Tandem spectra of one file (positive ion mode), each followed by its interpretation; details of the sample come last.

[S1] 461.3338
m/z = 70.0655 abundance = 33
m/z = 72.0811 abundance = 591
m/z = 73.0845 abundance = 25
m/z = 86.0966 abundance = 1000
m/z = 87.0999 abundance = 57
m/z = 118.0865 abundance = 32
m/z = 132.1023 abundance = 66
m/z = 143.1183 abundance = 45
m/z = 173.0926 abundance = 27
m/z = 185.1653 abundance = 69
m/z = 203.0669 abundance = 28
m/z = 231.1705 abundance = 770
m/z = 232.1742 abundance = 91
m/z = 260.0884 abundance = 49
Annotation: Composition C22H45N4O6+; not identified further. Estimated probability 0.98. Retention 0.8 min.
Peak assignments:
m/z 231.1705 C11H23N2O3+
m/z 185.1653 C10H21N2O+
m/z 143.1183 C7H15N2O+
m/z 132.1023 C6H14NO2+
m/z 86.0966 C5H12N+
m/z 72.0811 C4H10N+

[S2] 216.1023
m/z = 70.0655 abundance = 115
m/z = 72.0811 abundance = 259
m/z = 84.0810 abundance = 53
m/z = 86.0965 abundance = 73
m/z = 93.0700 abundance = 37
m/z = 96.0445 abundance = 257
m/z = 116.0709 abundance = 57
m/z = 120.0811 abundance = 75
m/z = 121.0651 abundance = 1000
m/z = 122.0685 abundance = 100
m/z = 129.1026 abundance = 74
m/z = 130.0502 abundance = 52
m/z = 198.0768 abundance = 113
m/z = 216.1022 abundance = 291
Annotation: Composition C13H14NO2+; not identified further. Estimated probability 1.00. Retention 0.8 min.
Peak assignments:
m/z 216.1022 C13H14NO2+ precursor
m/z 121.0651 C8H9O+ (loss of C5H5NO)
m/z 120.0811 C8H10N+ (loss of C5H4O2)
m/z 116.0709 C5H10NO2+
m/z 96.0445 C5H6NO+
m/z 84.0810 C5H10N+
m/z 70.0655 C4H8N+

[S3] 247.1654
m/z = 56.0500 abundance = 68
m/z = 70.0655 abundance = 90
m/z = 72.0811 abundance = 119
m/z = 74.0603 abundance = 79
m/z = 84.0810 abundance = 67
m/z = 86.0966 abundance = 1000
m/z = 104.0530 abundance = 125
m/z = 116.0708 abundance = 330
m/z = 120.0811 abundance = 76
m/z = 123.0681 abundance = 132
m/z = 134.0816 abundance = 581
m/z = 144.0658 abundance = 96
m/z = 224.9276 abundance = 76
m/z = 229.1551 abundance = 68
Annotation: Composition C11H23N2O4+; not identified further. Estimated probability 1.00. Retention 0.9 min.
Peak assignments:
m/z 229.1551 C11H21N2O3+ (loss of H2O)
m/z 144.0658 C6H10NO3+
m/z 134.0816 C5H12NO3+
m/z 123.0681 C7H9NO+•
m/z 120.0811 C8H10N+
m/z 116.0708 C5H10NO2+
m/z 86.0966 C5H12N+
m/z 84.0810 C5H10N+
m/z 74.0603 C3H8NO+
m/z 72.0811 C4H10N+
m/z 70.0655 C4H8N+
m/z 56.0500 C3H6N+

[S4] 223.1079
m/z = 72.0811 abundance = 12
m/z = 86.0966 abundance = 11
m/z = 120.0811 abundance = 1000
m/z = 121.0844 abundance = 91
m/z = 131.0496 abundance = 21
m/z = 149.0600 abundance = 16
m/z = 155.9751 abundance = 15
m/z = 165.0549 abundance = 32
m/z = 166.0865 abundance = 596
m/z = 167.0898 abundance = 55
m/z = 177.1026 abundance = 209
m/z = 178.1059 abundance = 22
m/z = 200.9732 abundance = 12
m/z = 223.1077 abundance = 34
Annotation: Putatively Glycyl-L-phenylalanine (C11H14N2O3, [M+H]+): C(N)C(=O)NC(Cc1ccccc1)C(=O)O No standard was run, so an isomer is possible. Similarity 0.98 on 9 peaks. Retention 0.9 min.
Peak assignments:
m/z 223.1077 C11H15N2O3+ precursor
m/z 177.1026 C10H13N2O+ (loss of CH2O2)
m/z 166.0865 C9H12NO2+ (*NC(Cc1ccccc1)C(=O)O)
m/z 165.0549 C9H9O3+ (loss of C2H6N2)
m/z 149.0600 C9H9O2+ (*C(Cc1ccccc1)C(=O)O)
m/z 131.0496 C9H7O+ (loss of C2H8N2O2)
m/z 120.0811 C8H10N+ phenylalanine immonium

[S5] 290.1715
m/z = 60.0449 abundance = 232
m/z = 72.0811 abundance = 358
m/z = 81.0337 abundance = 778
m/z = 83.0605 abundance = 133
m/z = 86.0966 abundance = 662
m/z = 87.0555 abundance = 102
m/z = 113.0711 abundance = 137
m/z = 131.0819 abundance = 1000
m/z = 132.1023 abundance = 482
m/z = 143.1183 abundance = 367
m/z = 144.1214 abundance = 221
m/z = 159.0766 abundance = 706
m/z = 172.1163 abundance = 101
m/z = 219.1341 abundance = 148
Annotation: Likely formula C12H23N3O5 ([M+H]+, ion C12H24N3O5+). Estimated probability 0.97. Retention 0.8 min.
Peak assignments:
m/z 219.1341 C9H19N2O4+ (loss of C3H5NO)
m/z 159.0766 C6H11N2O3+
m/z 143.1183 C7H15N2O+
m/z 132.1023 C6H14NO2+
m/z 131.0819 C5H11N2O2+
m/z 113.0711 C5H9N2O+
m/z 87.0555 C3H7N2O+
m/z 86.0966 C5H12N+
m/z 83.0605 C4H7N2+
m/z 81.0337 C5H5O+
m/z 72.0811 C4H10N+
m/z 60.0449 C2H6NO+

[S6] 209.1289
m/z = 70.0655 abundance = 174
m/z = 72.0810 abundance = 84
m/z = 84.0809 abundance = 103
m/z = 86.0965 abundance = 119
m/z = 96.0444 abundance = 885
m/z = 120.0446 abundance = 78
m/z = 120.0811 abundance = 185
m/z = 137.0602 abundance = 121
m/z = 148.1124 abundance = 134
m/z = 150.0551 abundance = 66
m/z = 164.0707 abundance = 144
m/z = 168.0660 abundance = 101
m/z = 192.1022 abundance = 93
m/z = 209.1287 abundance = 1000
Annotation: Composition C11H17N2O2+; not identified further. Estimated probability 0.98. Retention 0.9 min.
Peak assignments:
m/z 209.1287 C11H17N2O2+ precursor
m/z 192.1022 C11H14NO2+ (loss of NH3)
m/z 164.0707 C9H10NO2+ (loss of C2H7N)
m/z 150.0551 C8H8NO2+ (loss of C3H9N)
m/z 148.1124 C10H14N+ (loss of CH3NO2)
m/z 137.0602 C8H9O2+ (loss of C3H8N2)
m/z 120.0811 C8H10N+ (loss of C3H7NO2)
m/z 120.0446 C7H6NO+ (loss of C4H11NO)
m/z 96.0444 C5H6NO+
m/z 86.0965 C5H12N+
m/z 84.0809 C5H10N+
m/z 72.0810 C4H10N+
m/z 70.0655 C4H8N+

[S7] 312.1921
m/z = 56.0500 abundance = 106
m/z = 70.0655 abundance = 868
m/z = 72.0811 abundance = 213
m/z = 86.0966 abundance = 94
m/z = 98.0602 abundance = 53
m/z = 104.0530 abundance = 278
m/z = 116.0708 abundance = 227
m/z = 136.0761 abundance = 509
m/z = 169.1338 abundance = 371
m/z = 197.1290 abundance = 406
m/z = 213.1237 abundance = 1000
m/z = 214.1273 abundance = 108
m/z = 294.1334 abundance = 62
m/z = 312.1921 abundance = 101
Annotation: Formula C15H25N3O4, ion [M+H]+. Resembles Val-pro-pro (CC(C)C(N)C(=O)N1CCCC1C(=O)N1CCCC1C(=O)O) but not peak for peak; possibly an isomer. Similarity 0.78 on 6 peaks. Retention 0.9 min.
Peak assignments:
m/z 312.1921 C15H26N3O4+ precursor
m/z 213.1237 C10H17N2O3+ (loss of C5H9NO)
m/z 197.1290 C10H17N2O2+
m/z 169.1338 C9H17N2O+
m/z 116.0708 C5H10NO2+
m/z 72.0811 C4H10N+
m/z 70.0655 C4H8N+

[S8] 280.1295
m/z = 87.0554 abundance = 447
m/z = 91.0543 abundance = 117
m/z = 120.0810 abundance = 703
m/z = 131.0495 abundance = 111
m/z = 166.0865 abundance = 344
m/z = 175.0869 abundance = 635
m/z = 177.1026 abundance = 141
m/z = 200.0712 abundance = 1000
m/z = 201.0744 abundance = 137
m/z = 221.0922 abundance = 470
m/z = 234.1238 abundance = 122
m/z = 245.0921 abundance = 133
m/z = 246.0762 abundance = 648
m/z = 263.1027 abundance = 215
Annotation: [M+H]+, C13H17N3O4, NC(=O)CC(N)C(=O)NC(Cc1ccccc1)C(=O)O, asparaginyl-phenylalanine [level 2]. Retention 0.8 min.
Peak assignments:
m/z 263.1027 C13H15N2O4+ (loss of NH3)
m/z 245.0921 C13H13N2O3+ (loss of H2O + NH3)
m/z 234.1238 C12H16N3O2+ (loss of CH2O2)
m/z 221.0922 C11H13N2O3+ (*C(N)C(=O)NC(Cc1ccccc1)C(=O)O)
m/z 200.0712 C12H10NO2+ (loss of CH8N2O2)
m/z 177.1026 C10H13N2O+
m/z 175.0869 C10H11N2O+
m/z 166.0865 C9H12NO2+ (*NC(Cc1ccccc1)C(=O)O)
m/z 131.0495 C9H7O+
m/z 120.0810 C8H10N+ phenylalanine immonium
m/z 91.0543 C7H7+ benzyl/tropylium
m/z 87.0554 C3H7N2O+

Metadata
Sample origin: Homo sapiens
MS platform: Q Exactive
Preparation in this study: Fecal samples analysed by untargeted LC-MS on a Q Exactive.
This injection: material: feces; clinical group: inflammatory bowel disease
Dataset: IBD Stool Samples Metabolomics
